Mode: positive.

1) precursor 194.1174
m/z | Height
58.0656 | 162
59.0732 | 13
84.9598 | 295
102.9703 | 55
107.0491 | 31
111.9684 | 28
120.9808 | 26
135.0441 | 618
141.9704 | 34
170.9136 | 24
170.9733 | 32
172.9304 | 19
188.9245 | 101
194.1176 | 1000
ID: The ion is C11H16NO2+. RT = 12.3 min.
Peak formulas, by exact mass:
- 58.0656 = C3H8N+ (C8H8O2 lost)
- 107.0491 = C7H7O+ (C4H9NO lost)
- 135.0441 = C8H7O2+ (C3H9N lost)
- 194.1176 = C11H16NO2+ (precursor)
Ranked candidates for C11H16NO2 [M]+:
- (4-carboxyphenyl)methyl-trimethylazanium, C[N+](C)(C)Cc1ccc(C(=O)O)cc1 (0.32)
- (3-carboxyphenyl)methyl-trimethylazanium, C[N+](C)(C)Cc1cccc(C(=O)O)c1 (0.05)
- none of these (0.63)

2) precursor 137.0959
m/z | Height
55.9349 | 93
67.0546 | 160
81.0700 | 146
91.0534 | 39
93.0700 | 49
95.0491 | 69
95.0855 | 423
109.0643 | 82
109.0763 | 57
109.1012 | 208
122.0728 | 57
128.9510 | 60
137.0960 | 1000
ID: The ion is C9H13O+. RT = 8.4 min.
Peak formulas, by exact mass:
- 67.0546 = C5H7+ (C4H6O lost)
- 81.0700 = C6H9+ (C3H4O lost)
- 91.0534 = C7H7+ (C2H6O lost)
- 93.0700 = C7H9+ (C2H4O lost)
- 95.0491 = C6H7O+ (C3H6 lost)
- 95.0855 = C7H11+ (C2H2O lost)
- 109.0643 = C7H9O+ (C2H4 lost)
- 109.1012 = C8H13+ (CO lost)
- 122.0728 = C8H10O+•
- 137.0960 = C9H13O+ (precursor)

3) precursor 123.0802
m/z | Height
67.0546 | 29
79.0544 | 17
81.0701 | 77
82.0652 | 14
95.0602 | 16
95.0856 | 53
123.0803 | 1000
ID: Ion C8H11O+, likely [M+H]+ of C8H10O; structure open. Class: Phenols. RT = 9.6 min.
Peak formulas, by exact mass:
- 67.0546 = C5H7+ (C3H4O lost)
- 79.0544 = C6H7+ (C2H4O lost)
- 81.0701 = C6H9+ (C2H2O lost)
- 95.0856 = C7H11+ (CO lost)
- 123.0803 = C8H11O+ (precursor)
Ranked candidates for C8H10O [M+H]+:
- 3,4-Xylenol, Cc1ccc(O)cc1C (0.08)
- 2,6-Xylenol, Cc1cccc(C)c1O (0.06)
- 4-Ethylphenol, CCc1ccc(O)cc1 (0.05)
- 2,4-dimethylphenol, Cc1ccc(O)c(C)c1 (0.04)
- 2,3-dimethylphenol, Cc1cccc(O)c1C (0.04)
- none of these (0.73)

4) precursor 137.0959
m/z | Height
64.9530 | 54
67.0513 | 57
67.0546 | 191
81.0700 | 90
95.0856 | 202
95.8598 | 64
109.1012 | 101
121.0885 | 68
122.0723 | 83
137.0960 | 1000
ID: The ion is C9H13O+. RT = 9.5 min.
Peak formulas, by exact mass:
- 67.0546 = C5H7+ (C4H6O lost)
- 81.0700 = C6H9+ (C3H4O lost)
- 95.0856 = C7H11+ (C2H2O lost)
- 109.1012 = C8H13+ (CO lost)
- 122.0723 = C8H10O+•
- 137.0960 = C9H13O+ (precursor)
Ranked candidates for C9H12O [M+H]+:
- 7-oxatetracyclo[4.4.0.01,3.06,9]decane, C1CC23OCC2CC32CC12 (0.11)
- 1-ethyl-3-oxatricyclo[3.2.1.02,4]oct-2(4)-ene, CCC12CCC(C1)C1=C2O1 (0.07)
- 5-methylidene-4-oxatricyclo[4.3.0.03,8]nonane, C=C1OC2CC3CC2CC13 (0.04)
- none of these (0.78)

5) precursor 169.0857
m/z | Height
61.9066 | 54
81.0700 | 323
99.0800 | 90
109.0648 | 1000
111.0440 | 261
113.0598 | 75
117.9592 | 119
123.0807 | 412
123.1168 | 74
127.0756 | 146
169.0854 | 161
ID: Ion C9H13O3+, likely [M+H]+ of C9H12O3; structure open. RT = 8.6 min.
Peak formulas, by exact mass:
- 81.0700 = C6H9+ (C3H4O3 lost)
- 99.0800 = C6H11O+ (C3H2O2 lost)
- 109.0648 = C7H9O+ (C2H4O2 lost)
- 111.0440 = C6H7O2+ (C3H6O lost)
- 113.0598 = C6H9O2+ (C3H4O lost)
- 123.0807 = C8H11O+ (CH2O2 lost)
- 127.0756 = C7H11O2+ (C2H2O lost)
- 169.0854 = C9H13O3+ (precursor)
Ranked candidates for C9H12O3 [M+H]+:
- 3-methyl-2-(3-oxobutyl)-2H-furan-5-one, CC(=O)CCC1OC(=O)C=C1C (0.40)
- 3,5-dimethyl-5-(2-oxopropyl)furan-2-one, CC(=O)CC1(C)C=C(C)C(=O)O1 (0.10)
- CC(=O)CCC1=C(C)COC1=O (in silico) (0.05)
- none of these (0.45)

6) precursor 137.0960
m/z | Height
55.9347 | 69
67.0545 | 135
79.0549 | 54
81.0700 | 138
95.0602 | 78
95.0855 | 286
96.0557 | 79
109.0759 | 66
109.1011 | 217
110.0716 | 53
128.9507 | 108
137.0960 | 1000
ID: The ion is C9H13O+. RT = 9.0 min.
Peak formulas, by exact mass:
- 67.0545 = C5H7+ (C4H6O lost)
- 79.0549 = C6H7+ (C3H6O lost)
- 81.0700 = C6H9+ (C3H4O lost)
- 95.0855 = C7H11+ (C2H2O lost)
- 109.1011 = C8H13+ (CO lost)
- 137.0960 = C9H13O+ (precursor)

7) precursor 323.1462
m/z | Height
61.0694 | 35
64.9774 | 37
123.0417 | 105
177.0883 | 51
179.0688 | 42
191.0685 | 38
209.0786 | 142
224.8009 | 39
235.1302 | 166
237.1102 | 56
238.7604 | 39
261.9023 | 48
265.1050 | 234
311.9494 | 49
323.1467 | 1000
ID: Ion C15H24NaO6+, likely [M+Na]+ of C15H24O6; structure open. RT = 11.8 min.
Peak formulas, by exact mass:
- 123.0417 = C5H8NaO2+
- 177.0883 = C9H14NaO2+ (C6H10O4 lost)
- 191.0685 = C9H12NaO3+ (C6H12O3 lost)
- 209.0786 = C9H14NaO4+ (C6H10O2 lost)
- 235.1302 = C12H20NaO3+ (C3H4O3 lost)
- 237.1102 = C11H18NaO4+ (C4H6O2 lost)
- 265.1050 = C12H18NaO5+ (C3H6O lost)
- 323.1467 = C15H24NaO6+ (precursor)

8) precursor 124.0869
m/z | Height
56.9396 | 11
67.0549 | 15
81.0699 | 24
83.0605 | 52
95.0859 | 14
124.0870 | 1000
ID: The ion is C6H10N3+. RT = 11.1 min.
Peak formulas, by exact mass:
- 67.0549 = C5H7+ (CH3N3 lost)
- 83.0605 = C4H7N2+ (C2H3N lost)
- 124.0870 = C6H10N3+ (precursor)

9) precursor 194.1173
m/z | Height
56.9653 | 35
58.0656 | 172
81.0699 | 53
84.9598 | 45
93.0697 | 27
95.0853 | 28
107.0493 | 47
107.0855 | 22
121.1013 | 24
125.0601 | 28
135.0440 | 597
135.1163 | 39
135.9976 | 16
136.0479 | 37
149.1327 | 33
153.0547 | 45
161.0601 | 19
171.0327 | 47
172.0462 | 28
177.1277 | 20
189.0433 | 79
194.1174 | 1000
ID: The ion is C11H16NO2+. RT = 4.1 min.
Peak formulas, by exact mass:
- 58.0656 = C3H8N+ (C8H8O2 lost)
- 81.0699 = C6H9+ (C5H7NO2 lost)
- 93.0697 = C7H9+ (C4H7NO2 lost)
- 95.0853 = C7H11+ (C4H5NO2 lost)
- 107.0493 = C7H7O+ (C4H9NO lost)
- 121.1013 = C9H13+ (C2H3NO2 lost)
- 125.0601 = C7H9O2+ (C4H7N lost)
- 135.0440 = C8H7O2+ (C3H9N lost)
- 135.1163 = C10H15+ (CHNO2 lost)
- 194.1174 = C11H16NO2+ (precursor)
Ranked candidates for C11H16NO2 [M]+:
- (4-carboxyphenyl)methyl-trimethylazanium, C[N+](C)(C)Cc1ccc(C(=O)O)cc1 (0.30)
- none of these (0.70)

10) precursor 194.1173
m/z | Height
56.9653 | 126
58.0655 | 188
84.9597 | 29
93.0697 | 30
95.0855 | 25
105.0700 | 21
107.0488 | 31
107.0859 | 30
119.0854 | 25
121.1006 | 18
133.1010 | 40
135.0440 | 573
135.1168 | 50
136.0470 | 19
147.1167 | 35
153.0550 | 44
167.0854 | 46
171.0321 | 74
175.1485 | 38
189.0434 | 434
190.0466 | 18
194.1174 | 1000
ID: The ion is C11H16NO2+. RT = 3.6 min.
Peak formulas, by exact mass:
- 58.0655 = C3H8N+ (C8H8O2 lost)
- 93.0697 = C7H9+ (C4H7NO2 lost)
- 95.0855 = C7H11+ (C4H5NO2 lost)
- 107.0488 = C7H7O+ (C4H9NO lost)
- 107.0859 = C8H11+ (C3H5NO2 lost)
- 119.0854 = C9H11+ (C2H5NO2 lost)
- 133.1010 = C10H13+ (CH3NO2 lost)
- 135.0440 = C8H7O2+ (C3H9N lost)
- 135.1168 = C10H15+ (CHNO2 lost)
- 194.1174 = C11H16NO2+ (precursor)
Ranked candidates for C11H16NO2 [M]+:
- (4-carboxyphenyl)methyl-trimethylazanium, C[N+](C)(C)Cc1ccc(C(=O)O)cc1 (0.33)
- (3-carboxyphenyl)methyl-trimethylazanium, C[N+](C)(C)Cc1cccc(C(=O)O)c1 (0.13)
- none of these (0.54)

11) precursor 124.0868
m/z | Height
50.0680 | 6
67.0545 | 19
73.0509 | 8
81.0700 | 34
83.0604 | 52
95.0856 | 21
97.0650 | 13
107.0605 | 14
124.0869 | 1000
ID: The ion is C6H10N3+. RT = 10.1 min.
Peak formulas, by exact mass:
- 67.0545 = C5H7+ (CH3N3 lost)
- 83.0604 = C4H7N2+ (C2H3N lost)
- 107.0605 = C6H7N2+ (NH3 lost)
- 124.0869 = C6H10N3+ (precursor)

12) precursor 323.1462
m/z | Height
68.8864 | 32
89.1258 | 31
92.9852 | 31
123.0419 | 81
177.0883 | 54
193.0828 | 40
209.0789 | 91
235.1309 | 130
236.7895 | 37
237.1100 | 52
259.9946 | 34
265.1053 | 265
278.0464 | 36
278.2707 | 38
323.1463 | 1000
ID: Ion C15H24NaO6+, likely [M+Na]+ of C15H24O6; structure open. RT = 8.8 min.
Peak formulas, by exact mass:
- 123.0419 = C5H8NaO2+
- 177.0883 = C9H14NaO2+ (C6H10O4 lost)
- 193.0828 = C9H14NaO3+ (C6H10O3 lost)
- 209.0789 = C9H14NaO4+ (C6H10O2 lost)
- 235.1309 = C12H20NaO3+ (C3H4O3 lost)
- 237.1100 = C11H18NaO4+ (C4H6O2 lost)
- 265.1053 = C12H18NaO5+ (C3H6O lost)
- 323.1463 = C15H24NaO6+ (precursor)
Ranked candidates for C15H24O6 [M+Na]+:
- C=CCOC1C(C2COC(C)(C)O2)OC2OC(C)(C)OC21 (0.06)
- C=CCC1(O)C(C2COC(C)(C)O2)OC2OC(C)(C)OC21 (0.06)
- C=CC1(O)C2OC(C)(C)OC2OC1(C)C1COC(C)(C)O1 (0.03)
- none of these (0.85)

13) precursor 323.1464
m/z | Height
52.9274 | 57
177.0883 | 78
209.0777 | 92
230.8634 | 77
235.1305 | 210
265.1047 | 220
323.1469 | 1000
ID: Ion C15H24NaO6+, likely [M+Na]+ of C15H24O6; structure open. RT = 10.3 min.
Peak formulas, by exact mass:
- 177.0883 = C9H14NaO2+ (C6H10O4 lost)
- 209.0777 = C9H14NaO4+ (C6H10O2 lost)
- 235.1305 = C12H20NaO3+ (C3H4O3 lost)
- 265.1047 = C12H18NaO5+ (C3H6O lost)
- 323.1469 = C15H24NaO6+ (precursor)

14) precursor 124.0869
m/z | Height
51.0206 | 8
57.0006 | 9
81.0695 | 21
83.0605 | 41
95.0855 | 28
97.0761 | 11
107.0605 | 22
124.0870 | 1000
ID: The ion is C6H10N3+. RT = 10.6 min.
Peak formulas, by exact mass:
- 83.0605 = C4H7N2+ (C2H3N lost)
- 97.0761 = C5H9N2+ (HCN lost)
- 107.0605 = C6H7N2+ (NH3 lost)
- 124.0870 = C6H10N3+ (precursor)

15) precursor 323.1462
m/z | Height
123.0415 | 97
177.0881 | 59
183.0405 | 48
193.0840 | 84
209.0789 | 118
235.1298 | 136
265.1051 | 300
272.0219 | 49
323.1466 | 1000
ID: Ion C15H24NaO6+, likely [M+Na]+ of C15H24O6; structure open. RT = 9.3 min.
Peak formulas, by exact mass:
- 123.0415 = C5H8NaO2+
- 177.0881 = C9H14NaO2+ (C6H10O4 lost)
- 193.0840 = C9H14NaO3+ (C6H10O3 lost)
- 209.0789 = C9H14NaO4+ (C6H10O2 lost)
- 235.1298 = C12H20NaO3+ (C3H4O3 lost)
- 265.1051 = C12H18NaO5+ (C3H6O lost)
- 323.1466 = C15H24NaO6+ (precursor)

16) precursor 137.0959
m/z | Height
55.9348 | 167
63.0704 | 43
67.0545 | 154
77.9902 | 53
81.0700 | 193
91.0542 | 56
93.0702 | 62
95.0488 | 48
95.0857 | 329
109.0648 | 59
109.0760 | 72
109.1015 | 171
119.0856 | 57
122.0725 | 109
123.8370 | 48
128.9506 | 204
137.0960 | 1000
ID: The ion is C9H13O+. RT = 7.9 min.
Peak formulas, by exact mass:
- 67.0545 = C5H7+ (C4H6O lost)
- 81.0700 = C6H9+ (C3H4O lost)
- 91.0542 = C7H7+ (C2H6O lost)
- 93.0702 = C7H9+ (C2H4O lost)
- 95.0488 = C6H7O+ (C3H6 lost)
- 95.0857 = C7H11+ (C2H2O lost)
- 109.0648 = C7H9O+ (C2H4 lost)
- 109.1015 = C8H13+ (CO lost)
- 119.0856 = C9H11+ (H2O lost)
- 122.0725 = C8H10O+•
- 137.0960 = C9H13O+ (precursor)

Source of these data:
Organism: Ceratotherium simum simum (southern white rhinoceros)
Mass spectrometer: Q Exactive
Sex: male
Method: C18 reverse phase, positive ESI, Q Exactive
Health: healthy
Extract: methanol-water (1:1)
Material: feces
Dataset: SD Zoo - Rhino fecal samples 2019
